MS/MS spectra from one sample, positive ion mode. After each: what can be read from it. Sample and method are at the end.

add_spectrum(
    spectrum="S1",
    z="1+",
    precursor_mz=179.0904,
    ions=[(84.0810, 10000, "C5H10N+"), (137.0687, 7632, "C5H10N2NaO+"), (179.0905, 5405, "C6H12N4NaO+ precursor"), (156.9749, 4783), (70.0655, 3997, "C4H8N+"), (174.9857, 2942), (133.0364, 2253), (162.0639, 1969, "C6H9N3NaO+"), (152.0706, 1803), (92.0783, 1609), (84.0447, 1550, "C4H6NO+"), (161.0297, 1331), (130.0864, 1311), (62.9821, 1233), (67.0546, 1230), (60.0561, 1074), (85.0649, 1064), (71.0688, 1024)]
)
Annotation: Ion formula C6H12N4NaO+; adduct and structure open. Another ion of the same compound would help confirm this. Eluted at 15 s.

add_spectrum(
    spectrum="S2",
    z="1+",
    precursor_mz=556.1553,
    ions=[(136.0620, 10000, "C5H6N5+"), (81.0337, 1764, "C5H5O+"), (110.0714, 1309, "C5H8N3+"), (127.0504, 317), (195.0880, 253), (225.0872, 243), (137.0666, 227)]
)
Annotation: Ion formula C20H27N7O10P+; adduct and structure open. Eluted at 32 s.

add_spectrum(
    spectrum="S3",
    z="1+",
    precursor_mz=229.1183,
    ions=[(70.0655, 10000, "C4H8N+"), (86.0966, 1260, "C5H12N+"), (141.1023, 371), (201.1235, 323, "C9H17N2O3+"), (72.0811, 248, "C4H10N+"), (183.1493, 242), (166.0865, 219)]
)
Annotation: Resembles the [M+H]+ spectrum of H-Pro-Val-OH (CC(C)C(NC(=O)C1CCCN1)C(=O)O, m/z 215.1390); the precursor differs by +O -H2. That gives C10H16N2O4 ([M+H]+). Most simply CH2 oxidized to a carbonyl, position undetermined. The scaffold is a hypothesis. Eluted at 33 s.

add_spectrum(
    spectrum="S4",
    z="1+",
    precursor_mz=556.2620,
    ions=[(207.1133, 10000, "C11H15N2O2+"), (185.0926, 3904, "C8H13N2O3+"), (70.0654, 3799, "C4H8N+"), (74.0604, 3403, "C3H8NO+"), (120.0810, 2888, "C8H10N+"), (235.1081, 2886, "C12H15N2O3+"), (286.1401, 2649, "C12H20N3O5+"), (110.0715, 2610, "C5H8N3+"), (203.1030, 1412, "C8H15N2O4+"), (424.1794, 1396, "C15H28N4O10+•"), (86.0967, 1056, "C5H12N+"), (84.0446, 1016, "C4H6NO+"), (175.1091, 964), (120.0658, 800, "C4H10NO3+"), (136.0760, 742, "C8H10NO+"), (129.1028, 721), (260.1254, 702, "C10H18N3O5+"), (489.5524, 681)]
)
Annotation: Ion C24H38N5O10+, likely [M+H]+ of C24H37N5O10; structure open. Eluted at 76 s.
Candidates for C24H37N5O10 [M+H]+, with the chance of each: CC(O)C(NC(=O)C(NC(=O)C(NC(=O)C(Cc1ccccc1)NC(=O)C(N)CO)C(C)O)C(C)O)C(=O)O (50%); CC(NC(=O)C(N)Cc1ccc(O)cc1)C(=O)NC(C(=O)NC(C(=O)NC(C(=O)O)C(C)O)C(C)O)C(C)O (in silico) (4%); not listed (46%)

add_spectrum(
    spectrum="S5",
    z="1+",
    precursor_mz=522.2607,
    ions=[(173.1286, 10000, "C8H17N2O2+"), (104.0529, 6992, "C4H10NS+"), (145.0970, 5952, "C6H13N2O2+"), (173.0921, 5029, "C7H13N2O3+"), (86.0967, 4045, "C5H12N+"), (201.1235, 3713, "C9H17N2O3+"), (150.0585, 3010, "C5H12NO2S+"), (143.1182, 1591, "C7H15N2O+"), (72.0812, 1533, "C4H10N+"), (120.0811, 1519, "C8H10N+"), (74.0604, 1514, "C3H8NO+"), (101.0710, 1465, "C4H9N2O+"), (70.0657, 1190, "C4H8N+"), (56.0499, 1119, "C3H6N+"), (84.0448, 900, "C4H6NO+"), (202.0815, 883), (129.1024, 866), (217.1368, 813, "C10H21N2OS+")]
)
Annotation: Ion C21H40N5O8S+, likely [M+H]+ of C21H39N5O8S; structure open. Class: Carboxylic acids and derivatives. Eluted at 99 s.

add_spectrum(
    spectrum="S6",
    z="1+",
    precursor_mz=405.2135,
    ions=[(86.0966, 10000, "C5H12N+"), (70.0655, 9648, "C4H8N+"), (72.0811, 7300, "C4H10N+"), (110.0714, 4951, "C5H8N3+"), (84.0810, 4702, "C5H10N+"), (129.1024, 4160), (159.0919, 2815, "C10H11N2+"), (120.0809, 2759, "C8H10N+"), (173.1289, 2600, "C8H17N2O2+"), (84.0446, 2585, "C4H6NO+"), (156.0768, 1945, "C6H10N3O2+"), (74.0604, 1896, "C3H8NO+"), (136.0760, 1719, "C8H10NO+"), (127.0865, 1472, "C6H11N2O+"), (130.0863, 1313, "C6H12NO2+"), (104.0531, 1138), (87.0998, 1109), (101.0714, 1099, "C4H9N2O+")]
)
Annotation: Ion formula C20H29N4O5+; adduct and structure open. Another ion of the same compound would help confirm this. Eluted at 132 s.

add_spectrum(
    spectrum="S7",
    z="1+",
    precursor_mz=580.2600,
    ions=[(120.0809, 10000, "C8H10N+"), (70.0655, 3123, "C4H8N+"), (86.0966, 2607, "C5H12N+"), (110.0714, 2456, "C5H8N3+"), (72.0812, 2319, "C4H10N+"), (334.1400, 1312, "C16H20N3O5+"), (217.1179, 940, "C9H17N2O4+"), (223.1562, 932, "C11H19N4O+"), (219.1497, 845, "C13H19N2O+"), (187.0717, 700, "C7H11N2O4+"), (129.1022, 692), (251.1498, 674), (84.0810, 598, "C5H10N+"), (247.1293, 569, "C10H19N2O5+"), (159.0766, 547, "C6H11N2O3+"), (84.0447, 537, "C4H6NO+"), (141.0662, 525, "C6H9N2O2+"), (148.0608, 455, "C5H10NO4+")]
)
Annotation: Ion C26H38N5O10+, likely [M+H]+ of C26H37N5O10; structure open. Class: Polypeptides. Eluted at 145 s.
Candidates for C26H37N5O10 [M+H]+, with the chance of each: CC(N)C(=O)NC(CC(=O)O)C(=O)NC(Cc1ccccc1)C(=O)NC(C(=O)NC(CCC(=O)O)C(=O)O)C(C)C (in silico) (16%); not listed (84%)

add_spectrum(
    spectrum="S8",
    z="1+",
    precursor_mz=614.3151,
    ions=[(70.0655, 10000, "C4H8N+"), (272.1606, 9961, "C12H22N3O4+"), (169.1338, 7251, "C9H17N2O+"), (86.0966, 6875, "C5H12N+"), (197.1287, 4663, "C10H17N2O2+"), (230.0774, 2954, "C8H12N3O5+"), (343.1614, 1959), (72.0811, 1824, "C4H10N+"), (110.0715, 1394, "C5H8N3+"), (202.0817, 1193, "C7H12N3O4+"), (184.0718, 1155, "C7H10N3O3+"), (175.1079, 1008, "C7H15N2O3+"), (84.0810, 948, "C5H10N+"), (129.1023, 871), (273.1649, 812), (87.0555, 726, "C3H7N2O+"), (284.1237, 701, "C12H18N3O5+"), (84.0448, 621, "C4H6NO+")]
)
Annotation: Ion C26H44N7O10+, likely [M+H]+ of C26H43N7O10; structure open. Class: Polypeptides. Eluted at 151 s.

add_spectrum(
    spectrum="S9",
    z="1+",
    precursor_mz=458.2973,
    ions=[(72.0811, 10000, "C4H10N+"), (86.0966, 5859, "C5H12N+"), (132.1021, 5400, "C6H14NO2+"), (171.1494, 4983, "C9H19N2O+"), (199.1443, 3616, "C10H19N2O2+"), (70.0655, 3232, "C4H8N+"), (189.1235, 2825, "C8H17N2O3+"), (129.1023, 1827), (260.1605, 1616, "C11H22N3O4+"), (215.1394, 895, "C10H19N2O3+"), (228.1345, 865, "C10H18N3O3+"), (270.1811, 764, "C13H24N3O3+"), (84.0809, 728, "C5H10N+"), (84.0446, 706, "C4H6NO+"), (101.0711, 659, "C4H9N2O+"), (183.1129, 656, "C9H15N2O2+"), (185.1651, 635, "C10H21N2O+"), (110.0714, 621, "C5H8N3+")]
)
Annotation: Ion C21H40N5O6+, likely [M+H]+ of C21H39N5O6; structure open. Eluted at 158 s.
Candidates for C21H39N5O6 [M+H]+, with the chance of each: CC(C)CC(NC(=O)CNC(=O)C(C)NC(=O)C(NC(=O)C(N)C(C)C)C(C)C)C(=O)O (in silico) (11%); not listed (89%)

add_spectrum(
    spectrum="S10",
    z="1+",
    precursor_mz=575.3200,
    ions=[(86.0966, 10000, "C5H12N+"), (70.0655, 8003, "C4H8N+"), (72.0811, 4956, "C4H10N+"), (229.1548, 4861, "C11H21N2O3+"), (120.0810, 2856, "C8H10N+"), (201.1234, 1873, "C9H17N2O3+"), (171.1496, 1635, "C9H19N2O+"), (347.1717, 1583, "C17H23N4O4+"), (110.0714, 1458, "C5H8N3+"), (314.1711, 1434, "C14H24N3O5+"), (276.1343, 1283, "C14H18N3O3+"), (230.1288, 1279, "C13H16N3O+"), (231.1140, 1114, "C13H15N2O2+"), (136.0760, 1028, "C8H10NO+"), (101.0711, 999, "C4H9N2O+"), (84.0446, 958, "C4H6NO+"), (84.0810, 941, "C5H10N+"), (199.1437, 930, "C10H19N2O2+")]
)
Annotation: Ion C28H43N6O7+, likely [M+H]+ of C28H42N6O7; structure open. Class: Polypeptides. Eluted at 182 s.

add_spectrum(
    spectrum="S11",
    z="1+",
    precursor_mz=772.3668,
    ions=[(120.0811, 10000, "C8H10N+"), (86.0967, 8403, "C5H12N+"), (345.1564, 6211), (70.0656, 5088, "C4H8N+"), (74.0604, 4590, "C3H8NO+"), (262.1185, 4316, "C13H16N3O3+"), (72.0812, 3352, "C4H10N+"), (245.0921, 3188), (84.0810, 2725, "C5H10N+"), (129.1024, 2690), (104.0532, 2330, "C4H10NS+"), (234.1237, 2218, "C12H16N3O2+"), (205.1009, 2118), (56.0502, 1879, "C3H6N+"), (279.1712, 1794, "C15H23N2O3+"), (157.0973, 1064, "C7H13N2O2+"), (136.0764, 1053, "C8H10NO+"), (110.0714, 989, "C5H8N3+")]
)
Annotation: Ion formula C37H54N7O9S+; adduct and structure open. Eluted at 240 s.

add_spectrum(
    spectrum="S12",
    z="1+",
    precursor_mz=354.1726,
    ions=[(211.1484, 10000, "C16H19+"), (126.0221, 5239, "C2H8NO3S+"), (229.1589, 4314, "C16H21O+"), (169.1014, 3350, "C13H13+"), (187.1483, 2371, "C14H19+"), (119.0857, 1853, "C9H11+"), (157.1012, 1410, "C12H13+"), (185.1336, 1044, "C14H17+"), (145.1011, 1038, "C11H13+"), (196.1250, 1013, "C15H16+•"), (93.0701, 961, "C7H9+"), (159.1173, 900, "C12H15+"), (183.1171, 886, "C14H15+"), (354.1740, 872, "C18H28NO4S+ precursor"), (81.0703, 845, "C6H9+"), (133.1015, 842, "C10H13+"), (131.0856, 838, "C10H11+"), (294.2436, 834)]
)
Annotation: Ion C18H28NO4S+; neutral C18H27NO4S, RDBE 6; structure open. Eluted at 252 s.

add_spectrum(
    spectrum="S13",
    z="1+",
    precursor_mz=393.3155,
    ions=[(393.3155, 10000, "C28H41O+ precursor"), (253.1955, 3577, "C19H25+"), (171.1173, 2649, "C13H15+"), (211.1487, 2620, "C16H19+"), (145.1013, 2380, "C11H13+"), (81.0701, 2324, "C6H9+"), (251.1786, 2208), (109.1016, 1254, "C8H13+"), (225.1644, 1245, "C17H21+"), (93.0701, 1179, "C7H9+"), (107.0858, 1176, "C8H11+"), (123.1169, 1126, "C9H15+"), (95.0854, 1100, "C7H11+"), (183.1167, 1049, "C14H15+"), (165.1284, 1035, "C11H17O+"), (209.1326, 1027, "C16H17+"), (157.1020, 1024, "C12H13+"), (159.1171, 998, "C12H15+")]
)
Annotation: Level 4: C28H41O+. Eluted at 264 s.

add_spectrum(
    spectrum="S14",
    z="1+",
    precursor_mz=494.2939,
    ions=[(126.0222, 10000, "C2H8NO3S+"), (476.2844, 3149, "C27H42NO4S+"), (145.1017, 2429, "C11H13+"), (351.2713, 2336, "C22H39OS+"), (199.1485, 1150, "C15H19+"), (222.0800, 996, "C8H16NO4S+"), (213.1630, 975), (227.1797, 931, "C17H23+"), (159.1175, 882, "C12H15+"), (107.0862, 865, "C8H11+"), (121.1011, 855, "C9H13+"), (369.2448, 789, "C21H37O3S+"), (333.2581, 786, "C25H33+"), (70.0655, 771, "C4H8N+"), (241.1978, 751, "C15H29S+"), (241.1595, 732, "C17H21O+"), (147.1173, 724, "C11H15+"), (145.8536, 697)]
)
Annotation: Ion C27H44NO5S+, likely [M+H-2H2O]+ of C27H47NO7S; structure open. Class: Steroids and steroid derivatives. Eluted at 266 s.
Candidates, with the chance of each: CC(CCCC(=O)NCCS(=O)(=O)O)C1CCC2C3C(O)CC4CC(O)CCC4(C)C3CC(O)C12C as [M+H-2H2O]+ (in silico) (15%); CC(C1CC1C(=O)NCCS(=O)(=O)O)C1CCC2C3C(O)CC4CC(O)CCC4(C)C3CCC12C as [M+H-H2O]+ (13%); not listed (72%)

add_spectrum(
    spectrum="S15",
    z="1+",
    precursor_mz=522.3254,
    ions=[(126.0221, 10000, "C2H8NO3S+"), (504.3156, 2878), (379.3002, 2108, "C27H39O+"), (159.1171, 1934, "C12H15+"), (161.1325, 1893, "C12H17+"), (109.1014, 1871, "C8H13+"), (95.0855, 1663, "C7H11+"), (81.0702, 1542, "C6H9+"), (145.1013, 1404, "C11H13+"), (173.1326, 1229, "C13H17+"), (397.3086, 1169), (147.1171, 1135, "C11H15+"), (148.0040, 1093), (121.1012, 1041, "C9H13+"), (253.1958, 1039), (135.1167, 1030, "C10H15+"), (133.1013, 949, "C10H13+"), (213.1647, 942, "C16H21+")]
)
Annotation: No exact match. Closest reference: (((7a,12b)-7,12-dihydroxy-24-oxocholan-24-yl)amino)ethanesulfonic acid, CC(CCC(=O)NCCS(=O)(=O)O)C1CCC2C3C(O)CC4CCCCC4(C)C3CC(O)C12C ([M+H-2H2O]+ 464.2829), shifted by +58.0419 (+C3H6O). Ion formula C29H48NO5S+. The scaffold is a hypothesis. Eluted at 267 s.

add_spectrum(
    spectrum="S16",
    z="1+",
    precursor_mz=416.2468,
    ions=[(416.2470, 10000, "C21H38NO5S+ precursor"), (398.2369, 8779, "C21H36NO4S+"), (352.2313, 7998, "C20H34NO2S+"), (81.0701, 6899, "C6H9+"), (93.0700, 5933, "C7H9+"), (121.1012, 5796, "C9H13+"), (95.0856, 5513, "C7H11+"), (67.0547, 5293, "C5H7+"), (370.2413, 5034, "C20H36NO3S+"), (109.1013, 4456, "C8H13+"), (107.0857, 4041, "C8H11+"), (260.1321, 3645, "C12H22NO3S+"), (79.0545, 3643, "C6H7+"), (76.0219, 3550, "C2H6NS+"), (277.2158, 3398, "C18H29O2+"), (122.0273, 3279, "C3H8NO2S+"), (97.0108, 3254, "C5H5S+"), (125.0963, 3191, "C8H13O+")]
)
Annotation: Ion formula C21H38NO5S+; adduct and structure open. Eluted at 267 s.

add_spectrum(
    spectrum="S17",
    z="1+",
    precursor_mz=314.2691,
    ions=[(60.0449, 10000, "C2H6NO+"), (314.2691, 4114, "C18H36NO3+ precursor"), (72.0448, 1505, "C3H6NO+"), (119.0858, 1451, "C9H11+"), (296.2588, 1346, "C18H34NO2+"), (95.0858, 1064, "C7H11+"), (278.2477, 1010, "C18H32NO+"), (133.1013, 1006, "C10H13+"), (81.0700, 943, "C6H9+"), (171.1178, 825, "C13H15+"), (67.0547, 807, "C5H7+"), (93.0701, 746, "C7H9+"), (121.1014, 650, "C9H13+"), (109.1015, 599, "C8H13+"), (145.1012, 543, "C11H13+"), (135.1171, 486, "C10H15+"), (79.0546, 436, "C6H7+"), (157.1021, 433, "C12H13+")]
)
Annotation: Ion formula C18H36NO3+; adduct and structure open. Eluted at 272 s.
Candidates for C18H35NO3 [M+H]+, with the chance of each: 12-[5-hydroxy-6-(hydroxymethyl)piperidin-2-yl]dodecan-2-one, CC(=O)CCCCCCCCCCC1CCC(O)C(CO)N1 (6%); Prosopinine, CCC(=O)CCCCCCCCCC1CCC(O)C(CO)N1 (5%); 12-[5-hydroxy-6-(hydroxymethyl)piperidin-2-yl]dodecan-6-one, CCCCCC(=O)CCCCCCC1CCC(O)C(CO)N1 (4%); not listed (85%)

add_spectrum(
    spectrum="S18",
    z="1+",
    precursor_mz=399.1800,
    ions=[(195.0996, 10000, "C9H16NaO3+"), (301.2139, 6797, "C18H30NaO2+"), (317.2097, 3223, "C18H30NaO3+"), (399.1826, 2649, "C18H32NaO6S+ precursor"), (319.2252, 2493, "C18H32NaO3+"), (335.2200, 2092, "C18H32NaO4+"), (235.1310, 2059, "C12H20NaO3+"), (381.3124, 1362), (363.3009, 967), (95.0858, 822, "C7H11+"), (72.0811, 816), (81.0700, 785, "C6H9+"), (70.0655, 778), (67.0548, 460, "C5H7+"), (135.1174, 453, "C10H15+"), (109.1015, 388), (161.1335, 374), (133.1015, 369)]
)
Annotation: Ion C18H32NaO6S+, likely [M+Na]+ of C18H32O6S; structure open. Eluted at 274 s.

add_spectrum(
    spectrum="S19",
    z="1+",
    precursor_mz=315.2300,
    ions=[(315.2320, 10000, "C21H31O2+ precursor"), (133.1016, 3374, "C10H13+"), (197.1324, 2437, "C15H17+"), (159.1173, 2377, "C12H15+"), (81.0703, 2252, "C6H9+"), (119.0858, 2130, "C9H11+"), (121.1014, 1914, "C9H13+"), (147.1171, 1831, "C11H15+"), (93.0702, 1707, "C7H9+"), (107.0858, 1658, "C8H11+"), (145.1014, 1656, "C11H13+"), (215.1800, 1572, "C16H23+"), (105.0701, 1538, "C8H9+"), (173.1328, 1537, "C13H17+"), (60.0450, 1494), (131.0861, 1393, "C10H11+"), (191.1432, 1292, "C13H19O+"), (215.1430, 1281, "C15H19O+")]
)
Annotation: Ion formula C21H31O2+; adduct and structure open. Eluted at 280 s.
Candidates, with the chance of each: Alfaxalone, CC(=O)C1CCC2C3CCC4CC(O)CCC4(C)C3C(=O)CC12C as [M+H-H2O]+ (11%); 5beta-dihydrodeoxycorticosterone, CC12CCC(=O)CC1CCC1C2CCC2(C)C(C(=O)CO)CCC12 as [M+H-H2O]+ (6%); Tetrahydrocorticosterone, CC12CC(O)C3C(CCC4CC(O)CCC43C)C1CCC2C(=O)CO as [M+H-2H2O]+ (5%); not listed (78%)

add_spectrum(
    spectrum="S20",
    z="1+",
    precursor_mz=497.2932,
    ions=[(399.3261, 10000, "C27H43O2+"), (381.3152, 9121), (417.3368, 5273, "C27H45O3+"), (159.1168, 3784, "C12H15+"), (59.0497, 3635, "C3H7O+"), (131.0704, 3374, "C6H11O3+"), (145.1014, 3340, "C11H13+"), (147.1168, 3230, "C11H15+"), (126.0222, 2810), (107.0857, 2678, "C8H11+"), (109.1015, 2656, "C8H13+"), (105.0700, 2301, "C8H9+"), (173.1330, 2059, "C13H17+"), (133.1012, 2018, "C10H13+"), (255.2113, 2013, "C19H27+"), (400.3287, 1938), (213.1645, 1849, "C16H21+"), (135.1172, 1185, "C10H15+")]
)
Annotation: Ion formula C27H45O6S+; adduct and structure open. Class: Steroids and steroid derivatives. Eluted at 283 s.

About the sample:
Organism or sample type: Mus musculus
Instrument: Q Exactive
Extract: methanol-water (1:1)
Material: ileum
Method: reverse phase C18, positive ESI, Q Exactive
Data set: ABX 3D Mouse Plates 1-16
Keywords: 3DMouse
MassIVE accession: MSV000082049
